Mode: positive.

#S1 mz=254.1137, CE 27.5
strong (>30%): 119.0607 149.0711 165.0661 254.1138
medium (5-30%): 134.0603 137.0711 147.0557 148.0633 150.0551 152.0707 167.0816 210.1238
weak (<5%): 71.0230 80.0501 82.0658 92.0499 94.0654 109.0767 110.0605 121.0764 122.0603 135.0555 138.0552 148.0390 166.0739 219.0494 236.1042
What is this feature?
Likely formula C11H15N3O4 ([M+H]+, ion C11H16N3O4+). Estimated probability 0.83.
Peak formulas, by exact mass: 119.0607 C7H7N2+; 134.0603 C8H8NO+; 137.0711 C7H9N2O+; 147.0557 C8H7N2O+; 148.0390 C8H6NO2+; 148.0633 C8H8N2O+•; 149.0711 C8H9N2O+; 150.0551 C8H8NO2+; 152.0707 C8H10NO2+; 165.0661 C8H9N2O2+; 167.0816 C8H11N2O2+; 210.1238 C10H16N3O2+; 254.1138 C11H16N3O4+ precursor

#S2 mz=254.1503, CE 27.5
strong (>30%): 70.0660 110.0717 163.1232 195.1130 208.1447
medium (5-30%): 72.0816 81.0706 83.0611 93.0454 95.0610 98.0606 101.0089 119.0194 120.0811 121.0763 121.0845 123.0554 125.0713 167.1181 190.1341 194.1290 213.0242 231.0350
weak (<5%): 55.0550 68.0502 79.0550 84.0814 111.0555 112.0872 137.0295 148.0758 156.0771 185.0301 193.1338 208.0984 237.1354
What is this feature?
No confident match or formula.

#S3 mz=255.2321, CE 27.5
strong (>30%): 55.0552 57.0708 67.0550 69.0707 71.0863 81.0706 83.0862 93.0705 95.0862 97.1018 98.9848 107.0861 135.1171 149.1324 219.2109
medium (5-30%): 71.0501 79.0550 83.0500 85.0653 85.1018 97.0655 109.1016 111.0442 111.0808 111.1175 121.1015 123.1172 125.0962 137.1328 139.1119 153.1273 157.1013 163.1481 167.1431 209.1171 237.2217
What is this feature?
Ion formula C16H31O2+; adduct and structure open. Class: Fatty Acyls. Estimated probability 1.00.
Peak formulas, by exact mass: 55.0552 C4H7+; 57.0708 C4H9+; 67.0550 C5H7+; 69.0707 C5H9+; 71.0501 C4H7O+; 71.0863 C5H11+; 79.0550 C6H7+; 81.0706 C6H9+; 83.0500 C5H7O+; 83.0862 C6H11+; 85.0653 C5H9O+; 85.1018 C6H13+; 93.0705 C7H9+; 95.0862 C7H11+; 97.0655 C6H9O+; 97.1018 C7H13+; 107.0861 C8H11+; 109.1016 C8H13+; 111.0808 C7H11O+; 111.1175 C8H15+; 121.1015 C9H13+; 123.1172 C9H15+; 125.0962 C8H13O+; 135.1171 C10H15+; 137.1328 C10H17+; 139.1119 C9H15O+; 153.1273 C10H17O+; 167.1431 C11H19O+; 219.2109 C16H27+; 237.2217 C16H29O+

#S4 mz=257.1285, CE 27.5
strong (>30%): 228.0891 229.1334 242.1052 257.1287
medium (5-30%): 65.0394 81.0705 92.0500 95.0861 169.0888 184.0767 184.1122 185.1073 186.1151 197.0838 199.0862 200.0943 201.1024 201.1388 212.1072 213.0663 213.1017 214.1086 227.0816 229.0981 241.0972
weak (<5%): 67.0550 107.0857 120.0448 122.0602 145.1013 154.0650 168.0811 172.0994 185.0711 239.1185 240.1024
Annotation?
Ion formula C15H17N2O2+; adduct and structure open. Estimated probability 1.00.
Peak formulas, by exact mass: 65.0394 C5H5+; 67.0550 C5H7+; 81.0705 C6H9+; 92.0500 C6H6N+; 95.0861 C7H11+; 107.0857 C8H11+; 120.0448 C7H6NO+; 122.0602 C7H8NO+; 145.1013 C11H13+; 154.0650 C11H8N+; 168.0811 C12H10N+; 169.0888 C12H11N+•; 184.0767 C12H10NO+; 184.1122 C13H14N+; 185.0711 C11H9N2O+; 185.1073 C12H13N2+; 186.1151 C12H14N2+•; 197.0838 C13H11NO+•; 199.0862 C12H11N2O+; 200.0943 C12H12N2O+•; 201.1024 C12H13N2O+; 201.1388 C13H17N2+; 212.1072 C14H14NO+; 213.0663 C12H9N2O2+; 227.0816 C13H11N2O2+; 228.0891 C13H12N2O2+•; 229.0981 C13H13N2O2+; 229.1334 C14H17N2O+; 239.1185 C15H15N2O+; 240.1024 C15H14NO2+; 241.0972 C14H13N2O2+; 242.1052 C14H14N2O2+•; 257.1287 C15H17N2O2+ precursor

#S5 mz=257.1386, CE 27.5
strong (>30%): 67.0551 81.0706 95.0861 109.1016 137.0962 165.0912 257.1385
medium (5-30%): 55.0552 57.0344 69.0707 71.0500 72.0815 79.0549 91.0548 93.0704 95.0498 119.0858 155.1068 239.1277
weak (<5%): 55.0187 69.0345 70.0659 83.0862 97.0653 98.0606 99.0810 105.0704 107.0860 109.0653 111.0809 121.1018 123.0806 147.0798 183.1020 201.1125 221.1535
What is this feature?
Ion formula C13H21O5+; adduct and structure open. Estimated probability 0.96.
Peak formulas, by exact mass: 55.0552 C4H7+; 57.0344 C3H5O+; 67.0551 C5H7+; 69.0707 C5H9+; 71.0500 C4H7O+; 79.0549 C6H7+; 81.0706 C6H9+; 91.0548 C7H7+; 93.0704 C7H9+; 95.0498 C6H7O+; 95.0861 C7H11+; 107.0860 C8H11+; 109.0653 C7H9O+; 109.1016 C8H13+; 119.0858 C9H11+; 137.0962 C9H13O+; 155.1068 C9H15O2+; 165.0912 C10H13O2+; 183.1020 C10H15O3+; 239.1277 C13H19O4+; 257.1385 C13H21O5+ precursor

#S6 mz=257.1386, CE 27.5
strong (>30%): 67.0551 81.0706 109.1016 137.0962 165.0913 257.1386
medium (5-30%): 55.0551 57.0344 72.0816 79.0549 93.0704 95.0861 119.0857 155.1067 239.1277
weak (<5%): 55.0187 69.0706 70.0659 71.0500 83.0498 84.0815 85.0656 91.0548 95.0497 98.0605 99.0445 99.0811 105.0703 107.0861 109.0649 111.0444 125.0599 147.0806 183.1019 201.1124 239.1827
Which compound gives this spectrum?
Ion formula C13H21O5+; adduct and structure open. Estimated probability 0.96.
Peak formulas, by exact mass: 55.0551 C4H7+; 57.0344 C3H5O+; 67.0551 C5H7+; 79.0549 C6H7+; 81.0706 C6H9+; 91.0548 C7H7+; 93.0704 C7H9+; 95.0497 C6H7O+; 95.0861 C7H11+; 107.0861 C8H11+; 109.1016 C8H13+; 119.0857 C9H11+; 137.0962 C9H13O+; 155.1067 C9H15O2+; 165.0913 C10H13O2+; 239.1277 C13H19O4+; 257.1386 C13H21O5+ precursor

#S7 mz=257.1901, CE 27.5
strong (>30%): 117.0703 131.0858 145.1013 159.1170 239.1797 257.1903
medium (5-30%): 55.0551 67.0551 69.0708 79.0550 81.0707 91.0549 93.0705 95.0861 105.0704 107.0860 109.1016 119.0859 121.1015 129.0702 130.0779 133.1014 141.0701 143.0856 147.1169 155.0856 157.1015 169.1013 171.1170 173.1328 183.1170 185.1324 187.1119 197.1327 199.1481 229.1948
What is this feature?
Ion formula C18H25O+; adduct and structure open. Estimated probability 1.00.
Peak formulas, by exact mass: 55.0551 C4H7+; 67.0551 C5H7+; 69.0708 C5H9+; 79.0550 C6H7+; 81.0707 C6H9+; 91.0549 C7H7+; 93.0705 C7H9+; 95.0861 C7H11+; 105.0704 C8H9+; 107.0860 C8H11+; 109.1016 C8H13+; 117.0703 C9H9+; 119.0859 C9H11+; 121.1015 C9H13+; 129.0702 C10H9+; 131.0858 C10H11+; 133.1014 C10H13+; 141.0701 C11H9+; 143.0856 C11H11+; 145.1013 C11H13+; 147.1169 C11H15+; 155.0856 C12H11+; 157.1015 C12H13+; 159.1170 C12H15+; 169.1013 C13H13+; 171.1170 C13H15+; 173.1328 C13H17+; 183.1170 C14H15+; 185.1324 C14H17+; 187.1119 C13H15O+; 197.1327 C15H17+; 199.1481 C15H19+; 229.1948 C17H25+; 239.1797 C18H23+; 257.1903 C18H25O+ precursor

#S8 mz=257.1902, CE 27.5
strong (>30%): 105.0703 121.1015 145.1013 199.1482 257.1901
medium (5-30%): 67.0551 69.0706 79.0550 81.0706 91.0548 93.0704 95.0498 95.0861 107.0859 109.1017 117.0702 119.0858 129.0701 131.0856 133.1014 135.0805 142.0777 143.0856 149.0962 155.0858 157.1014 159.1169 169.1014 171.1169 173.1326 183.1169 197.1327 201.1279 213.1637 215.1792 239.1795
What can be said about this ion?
Ion formula C18H25O+; adduct and structure open. Estimated probability 1.00.
Peak formulas, by exact mass: 67.0551 C5H7+; 69.0706 C5H9+; 79.0550 C6H7+; 81.0706 C6H9+; 91.0548 C7H7+; 93.0704 C7H9+; 95.0498 C6H7O+; 95.0861 C7H11+; 105.0703 C8H9+; 107.0859 C8H11+; 109.1017 C8H13+; 117.0702 C9H9+; 119.0858 C9H11+; 121.1015 C9H13+; 129.0701 C10H9+; 131.0856 C10H11+; 133.1014 C10H13+; 135.0805 C9H11O+; 143.0856 C11H11+; 145.1013 C11H13+; 149.0962 C10H13O+; 155.0858 C12H11+; 157.1014 C12H13+; 159.1169 C12H15+; 169.1014 C13H13+; 171.1169 C13H15+; 173.1326 C13H17+; 183.1169 C14H15+; 197.1327 C15H17+; 199.1482 C15H19+; 201.1279 C14H17O+; 213.1637 C16H21+; 215.1792 C16H23+; 239.1795 C18H23+; 257.1901 C18H25O+ precursor

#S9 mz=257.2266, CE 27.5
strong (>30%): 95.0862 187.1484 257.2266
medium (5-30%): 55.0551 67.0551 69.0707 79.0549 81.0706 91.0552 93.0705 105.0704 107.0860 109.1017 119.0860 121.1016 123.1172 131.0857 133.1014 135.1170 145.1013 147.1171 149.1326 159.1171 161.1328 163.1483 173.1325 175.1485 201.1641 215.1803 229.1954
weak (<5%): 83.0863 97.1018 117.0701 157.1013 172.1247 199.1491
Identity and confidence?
Ion formula C19H29+; adduct and structure open. Estimated probability 1.00.
Peak formulas, by exact mass: 55.0551 C4H7+; 67.0551 C5H7+; 69.0707 C5H9+; 79.0549 C6H7+; 81.0706 C6H9+; 83.0863 C6H11+; 91.0552 C7H7+; 93.0705 C7H9+; 95.0862 C7H11+; 97.1018 C7H13+; 105.0704 C8H9+; 107.0860 C8H11+; 109.1017 C8H13+; 117.0701 C9H9+; 119.0860 C9H11+; 121.1016 C9H13+; 123.1172 C9H15+; 131.0857 C10H11+; 133.1014 C10H13+; 135.1170 C10H15+; 145.1013 C11H13+; 147.1171 C11H15+; 149.1326 C11H17+; 157.1013 C12H13+; 159.1171 C12H15+; 161.1328 C12H17+; 163.1483 C12H19+; 173.1325 C13H17+; 175.1485 C13H19+; 187.1484 C14H19+; 199.1491 C15H19+; 201.1641 C15H21+; 215.1803 C16H23+; 229.1954 C17H25+; 257.2266 C19H29+ precursor

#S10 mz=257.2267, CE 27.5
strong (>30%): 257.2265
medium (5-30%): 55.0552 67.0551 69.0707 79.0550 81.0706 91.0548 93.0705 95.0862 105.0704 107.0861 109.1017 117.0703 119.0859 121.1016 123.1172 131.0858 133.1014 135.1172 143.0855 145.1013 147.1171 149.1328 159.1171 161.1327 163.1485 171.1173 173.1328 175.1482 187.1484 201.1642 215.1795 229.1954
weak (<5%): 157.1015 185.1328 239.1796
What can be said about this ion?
Ion formula C19H29+; adduct and structure open. Estimated probability 1.00.
Peak formulas, by exact mass: 55.0552 C4H7+; 67.0551 C5H7+; 69.0707 C5H9+; 79.0550 C6H7+; 81.0706 C6H9+; 91.0548 C7H7+; 93.0705 C7H9+; 95.0862 C7H11+; 105.0704 C8H9+; 107.0861 C8H11+; 109.1017 C8H13+; 117.0703 C9H9+; 119.0859 C9H11+; 121.1016 C9H13+; 123.1172 C9H15+; 131.0858 C10H11+; 133.1014 C10H13+; 135.1172 C10H15+; 143.0855 C11H11+; 145.1013 C11H13+; 147.1171 C11H15+; 149.1328 C11H17+; 157.1015 C12H13+; 159.1171 C12H15+; 161.1327 C12H17+; 163.1485 C12H19+; 171.1173 C13H15+; 173.1328 C13H17+; 175.1482 C13H19+; 185.1328 C14H17+; 187.1484 C14H19+; 201.1642 C15H21+; 215.1795 C16H23+; 229.1954 C17H25+; 257.2265 C19H29+ precursor

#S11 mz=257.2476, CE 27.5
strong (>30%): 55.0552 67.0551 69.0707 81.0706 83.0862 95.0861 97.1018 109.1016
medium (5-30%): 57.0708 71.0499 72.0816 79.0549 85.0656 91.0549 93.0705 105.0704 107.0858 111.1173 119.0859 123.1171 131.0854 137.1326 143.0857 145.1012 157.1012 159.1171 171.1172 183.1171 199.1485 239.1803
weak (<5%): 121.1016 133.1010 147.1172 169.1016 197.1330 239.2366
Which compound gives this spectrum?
Ion formula C16H33O2+; adduct and structure open. Estimated probability 1.00.
Peak formulas, by exact mass: 55.0552 C4H7+; 57.0708 C4H9+; 67.0551 C5H7+; 69.0707 C5H9+; 71.0499 C4H7O+; 79.0549 C6H7+; 81.0706 C6H9+; 83.0862 C6H11+; 85.0656 C5H9O+; 93.0705 C7H9+; 95.0861 C7H11+; 97.1018 C7H13+; 107.0858 C8H11+; 109.1016 C8H13+; 111.1173 C8H15+; 121.1016 C9H13+; 123.1171 C9H15+; 137.1326 C10H17+
Possible structures for C16H32O2 [M+H]+ (probability): 0.09 16-hydroxyhexadecan-2-one, CC(=O)CCCCCCCCCCCCCCO; 0.08 OCCCCCCC=CCCCCCCCCO (in silico); 0.83 none of these

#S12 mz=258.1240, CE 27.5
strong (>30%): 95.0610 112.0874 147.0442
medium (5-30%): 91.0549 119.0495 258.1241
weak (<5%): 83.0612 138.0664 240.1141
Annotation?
Likely formula C14H15N3O2 ([M+H]+, ion C14H16N3O2+). Class: Cinnamic acids and derivatives. Estimated probability 0.99.
Peak formulas, by exact mass: 91.0549 C7H7+; 95.0610 C5H7N2+; 112.0874 C5H10N3+; 119.0495 C8H7O+; 147.0442 C9H7O2+; 258.1241 C14H16N3O2+ precursor

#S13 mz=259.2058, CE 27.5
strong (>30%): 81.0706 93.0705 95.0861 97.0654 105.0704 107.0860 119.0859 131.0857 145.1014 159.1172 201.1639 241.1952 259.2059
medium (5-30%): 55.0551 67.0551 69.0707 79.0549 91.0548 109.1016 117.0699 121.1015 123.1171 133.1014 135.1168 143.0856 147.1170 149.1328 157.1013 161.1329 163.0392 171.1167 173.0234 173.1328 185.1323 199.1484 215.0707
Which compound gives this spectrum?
Ion formula C18H27O+; adduct and structure open. Estimated probability 1.00.
Peak formulas, by exact mass: 55.0551 C4H7+; 67.0551 C5H7+; 69.0707 C5H9+; 79.0549 C6H7+; 81.0706 C6H9+; 91.0548 C7H7+; 93.0705 C7H9+; 95.0861 C7H11+; 97.0654 C6H9O+; 105.0704 C8H9+; 107.0860 C8H11+; 109.1016 C8H13+; 117.0699 C9H9+; 119.0859 C9H11+; 121.1015 C9H13+; 123.1171 C9H15+; 131.0857 C10H11+; 133.1014 C10H13+; 135.1168 C10H15+; 143.0856 C11H11+; 145.1014 C11H13+; 147.1170 C11H15+; 149.1328 C11H17+; 157.1013 C12H13+; 159.1172 C12H15+; 161.1329 C12H17+; 171.1167 C13H15+; 173.1328 C13H17+; 185.1323 C14H17+; 199.1484 C15H19+; 201.1639 C15H21+; 241.1952 C18H25+; 259.2059 C18H27O+ precursor

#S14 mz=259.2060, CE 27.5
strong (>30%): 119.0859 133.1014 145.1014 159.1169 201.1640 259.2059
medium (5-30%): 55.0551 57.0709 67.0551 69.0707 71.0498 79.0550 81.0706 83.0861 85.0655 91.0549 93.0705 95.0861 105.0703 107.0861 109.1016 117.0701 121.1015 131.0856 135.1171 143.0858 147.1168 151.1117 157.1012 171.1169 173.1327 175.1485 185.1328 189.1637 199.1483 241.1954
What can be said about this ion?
Ion formula C18H27O+; adduct and structure open. Estimated probability 1.00.
Peak formulas, by exact mass: 55.0551 C4H7+; 57.0709 C4H9+; 67.0551 C5H7+; 69.0707 C5H9+; 71.0498 C4H7O+; 79.0550 C6H7+; 81.0706 C6H9+; 83.0861 C6H11+; 85.0655 C5H9O+; 91.0549 C7H7+; 93.0705 C7H9+; 95.0861 C7H11+; 105.0703 C8H9+; 107.0861 C8H11+; 109.1016 C8H13+; 117.0701 C9H9+; 119.0859 C9H11+; 121.1015 C9H13+; 131.0856 C10H11+; 133.1014 C10H13+; 135.1171 C10H15+; 143.0858 C11H11+; 145.1014 C11H13+; 147.1168 C11H15+; 151.1117 C10H15O+; 157.1012 C12H13+; 159.1169 C12H15+; 171.1169 C13H15+; 173.1327 C13H17+; 175.1485 C13H19+; 185.1328 C14H17+; 189.1637 C14H21+; 199.1483 C15H19+; 201.1640 C15H21+; 241.1954 C18H25+; 259.2059 C18H27O+ precursor

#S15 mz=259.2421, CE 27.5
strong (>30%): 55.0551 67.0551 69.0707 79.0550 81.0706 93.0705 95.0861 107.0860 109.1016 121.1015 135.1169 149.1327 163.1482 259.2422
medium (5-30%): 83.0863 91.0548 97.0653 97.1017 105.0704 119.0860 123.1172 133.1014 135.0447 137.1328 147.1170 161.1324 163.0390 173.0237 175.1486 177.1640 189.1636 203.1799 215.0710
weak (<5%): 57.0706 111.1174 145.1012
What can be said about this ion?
Ion formula C19H31+; adduct and structure open. Estimated probability 1.00.
Peak formulas, by exact mass: 55.0551 C4H7+; 57.0706 C4H9+; 67.0551 C5H7+; 69.0707 C5H9+; 79.0550 C6H7+; 81.0706 C6H9+; 83.0863 C6H11+; 91.0548 C7H7+; 93.0705 C7H9+; 95.0861 C7H11+; 97.1017 C7H13+; 105.0704 C8H9+; 107.0860 C8H11+; 109.1016 C8H13+; 111.1174 C8H15+; 119.0860 C9H11+; 121.1015 C9H13+; 123.1172 C9H15+; 133.1014 C10H13+; 135.1169 C10H15+; 137.1328 C10H17+; 145.1012 C11H13+; 147.1170 C11H15+; 149.1327 C11H17+; 161.1324 C12H17+; 163.1482 C12H19+; 175.1486 C13H19+; 177.1640 C13H21+; 189.1636 C14H21+; 203.1799 C15H23+; 259.2422 C19H31+ precursor

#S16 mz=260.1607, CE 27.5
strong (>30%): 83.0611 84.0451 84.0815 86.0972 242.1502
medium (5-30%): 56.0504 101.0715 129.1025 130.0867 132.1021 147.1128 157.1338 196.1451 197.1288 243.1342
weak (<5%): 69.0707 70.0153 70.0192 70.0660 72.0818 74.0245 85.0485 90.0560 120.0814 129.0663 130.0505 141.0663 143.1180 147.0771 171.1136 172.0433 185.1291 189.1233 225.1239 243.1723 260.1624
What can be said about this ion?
Likely formula C11H21N3O4 ([M+H]+, ion C11H22N3O4+). Estimated probability 0.97.
Peak formulas, by exact mass: 56.0504 C3H6N+; 69.0707 C5H9+; 83.0611 C4H7N2+; 84.0451 C4H6NO+; 84.0815 C5H10N+; 86.0972 C5H12N+; 101.0715 C4H9N2O+; 129.0663 C5H9N2O2+; 129.1025 C6H13N2O+; 130.0867 C6H12NO2+; 132.1021 C6H14NO2+; 147.1128 C6H15N2O2+; 157.1338 C8H17N2O+; 196.1451 C10H18N3O+; 197.1288 C10H17N2O2+; 242.1502 C11H20N3O3+; 243.1342 C11H19N2O4+; 260.1624 C11H22N3O4+ precursor
Possible structures for C11H21N3O4 [M+H]+ (probability): 0.13 Gln-Ile, CCC(C)C(NC(=O)C(N)CCC(N)=O)C(=O)O; 0.04 Gln-Leu, CC(C)CC(NC(=O)C(N)CCC(N)=O)C(=O)O; 0.83 none of these

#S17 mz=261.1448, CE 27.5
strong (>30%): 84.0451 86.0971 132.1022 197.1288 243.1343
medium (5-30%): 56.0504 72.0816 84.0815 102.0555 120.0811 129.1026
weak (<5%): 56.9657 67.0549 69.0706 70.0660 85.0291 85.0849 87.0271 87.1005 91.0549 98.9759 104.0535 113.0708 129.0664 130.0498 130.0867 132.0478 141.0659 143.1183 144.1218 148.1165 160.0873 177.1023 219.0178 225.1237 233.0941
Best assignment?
Likely formula C11H20N2O5 ([M+H]+, ion C11H21N2O5+). Class: Carboxylic acids and derivatives. Estimated probability 0.96.
Peak formulas, by exact mass: 56.0504 C3H6N+; 72.0816 C4H10N+; 84.0451 C4H6NO+; 84.0815 C5H10N+; 86.0971 C5H12N+; 102.0555 C4H8NO2+; 120.0811 C8H10N+; 129.0664 C5H9N2O2+; 129.1026 C6H13N2O+; 132.1022 C6H14NO2+; 197.1288 C10H17N2O2+; 243.1343 C11H19N2O4+
Possible structures for C11H20N2O5 [M+H]+ (probability): 0.43 glutamylisoleucine, CCC(C)C(NC(=O)C(N)CCC(=O)O)C(=O)O; 0.03 Glu-Leu, CC(C)CC(NC(=O)C(N)CCC(=O)O)C(=O)O; 0.03 gamma-Glu-Ile, CCC(C)C(NC(=O)CCC(N)C(=O)O)C(=O)O; 0.51 none of these

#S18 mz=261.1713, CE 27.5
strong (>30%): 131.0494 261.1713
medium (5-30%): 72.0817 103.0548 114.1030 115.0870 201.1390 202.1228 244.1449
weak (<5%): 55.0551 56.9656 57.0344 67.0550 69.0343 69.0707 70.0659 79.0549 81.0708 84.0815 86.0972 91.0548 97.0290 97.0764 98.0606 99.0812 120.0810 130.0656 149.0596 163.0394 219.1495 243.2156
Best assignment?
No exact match. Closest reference: Coumaroyl agmatine, NC(N)=NCCCCNC(=O)C=Cc1ccc(O)cc1 ([M+H]+ 277.1659), shifted by -15.9949 (-O). 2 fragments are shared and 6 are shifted. Likely C14H20N4O, observed as [M+H]+. Reads as one oxygen fewer (a deoxy form). The link is tentative. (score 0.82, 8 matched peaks).
Peak formulas, by exact mass: 72.0817 C4H10N+; 91.0548 C7H7+; 103.0548 C8H7+; 114.1030 C5H12N3+; 115.0870 C5H11N2O+; 131.0494 C9H7O+; 201.1390 C13H17N2+; 202.1228 C13H16NO+; 219.1495 C13H19N2O+; 244.1449 C14H18N3O+; 261.1713 C14H21N4O+ precursor

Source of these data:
Organism listed for the study: Lycium chinense
MS platform: Q Exactive
Data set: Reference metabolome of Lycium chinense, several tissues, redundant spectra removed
